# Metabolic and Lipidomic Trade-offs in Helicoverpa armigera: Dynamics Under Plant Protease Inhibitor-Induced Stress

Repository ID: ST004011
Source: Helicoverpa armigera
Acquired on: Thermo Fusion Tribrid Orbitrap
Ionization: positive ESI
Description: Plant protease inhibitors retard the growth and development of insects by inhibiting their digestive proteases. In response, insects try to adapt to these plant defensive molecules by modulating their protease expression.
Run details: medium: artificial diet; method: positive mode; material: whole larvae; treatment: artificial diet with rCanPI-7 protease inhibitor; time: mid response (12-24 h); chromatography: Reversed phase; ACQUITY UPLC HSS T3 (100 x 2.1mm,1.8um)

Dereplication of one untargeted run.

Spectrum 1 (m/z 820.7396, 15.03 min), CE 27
81.070:108[C6H9+] 83.085:56[C6H11+] 95.085:191[C7H11+] 97.101:48[C7H13+] 109.101:113[C8H13+] 121.101:48[C9H13+] 123.116:111[C9H15+] 211.204:75[C14H27O+] 239.235:84[C16H31O+] 263.235:84[C18H31O+] 313.271:52[C19H37O3+] 521.453:183[C33H61O4+] 523.469:998[C33H63O4+] 547.469:999[C35H63O4+] 549.485:81[C35H65O4+] 575.500:934[C37H67O4+] 577.515:105[C37H69O4+] 603.531:46[C39H71O4+]
Best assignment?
Ion C51H98NO6+, likely [M+NH4]+ of C51H94O6; structure open. Class: Glycerolipids. Confidence 0.96.

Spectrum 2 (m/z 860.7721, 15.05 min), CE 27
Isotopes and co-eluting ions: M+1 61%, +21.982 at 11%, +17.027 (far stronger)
81.070:128[C6H9+] 83.085:70[C6H11+] 95.085:191[C7H11+] 97.101:75[C7H13+] 109.101:138[C8H13+] 121.100:100[C9H13+] 123.116:92[C9H15+] 135.116:86[C10H15+] 149.132:62[C11H17+] 263.235:86[C18H31O+] 265.251:120[C18H33O+] 339.287:224[C21H39O3+] 561.484:939[C36H65O4+] 563.500:999[C36H67O4+] 575.500:219[C37H67O4+] 587.500:221[C38H67O4+] 601.515:677[C39H69O4+] 603.531:441[C39H71O4+]
Identity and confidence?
Ion C54H102NO6+, likely [M+NH4]+ of C54H98O6; structure open. Class: Glycerolipids. Confidence 0.93.

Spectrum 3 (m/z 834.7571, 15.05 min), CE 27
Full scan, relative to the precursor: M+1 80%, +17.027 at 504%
81.069:130[C6H9+] 83.085:99[C6H11+] 95.085:224[C7H11+] 97.101:97[C7H13+] 109.101:171[C8H13+] 123.116:120[C9H15+] 135.116:91[C10H15+] 239.235:103[C16H31O+] 263.235:89[C18H31O+] 313.272:190[C19H37O3+] 339.287:176[C21H39O3+] 535.468:413[C34H63O4+] 537.484:944[C34H65O4+] 547.468:93[C35H63O4+] 561.484:999[C36H65O4+] 563.500:91[C36H67O4+] 575.500:777[C37H67O4+] 577.515:804[C37H69O4+]
Which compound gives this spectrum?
Ion C52H100NO6+, likely [M+NH4]+ of C52H96O6; structure open. Confidence 0.95.

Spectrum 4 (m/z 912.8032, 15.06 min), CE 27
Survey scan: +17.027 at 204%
80.049:843 81.069:98[C6H9+] 95.085:114[C7H11+] 107.085:77[C8H11+] 109.100:101[C8H13+] 121.100:102[C9H13+] 123.116:67[C9H15+] 135.116:63[C10H15+] 148.835:76 148.846:71 148.857:64 149.131:59[C11H17+] 163.147:58[C12H19+] 263.235:144[C18H31O+] 599.500:611[C39H67O4+] 601.517:81[C39H69O4+] 613.515:117[C40H69O4+] 615.532:999[C40H71O4+]
Annotation?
Ion formula C58H106NO6+; adduct and structure open. Class: Glycerolipids. Confidence 1.00.

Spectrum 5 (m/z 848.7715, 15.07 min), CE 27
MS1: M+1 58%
81.070:59[C6H9+] 83.085:34 95.085:93[C7H11+] 97.101:31 109.101:61[C8H13+] 121.101:24 123.116:48[C9H15+] 137.132:26 239.235:67[C16H31O+] 245.225:22 263.235:47[C18H31O+] 313.272:36 547.469:25 549.484:185[C35H65O4+] 551.500:526[C35H67O4+] 575.500:999[C37H67O4+] 577.515:67[C37H69O4+] 603.531:76[C39H71O4+]
Annotation?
Ion C53H102NO6+, likely [M+NH4]+ of C53H98O6; structure open. Confidence 0.99.
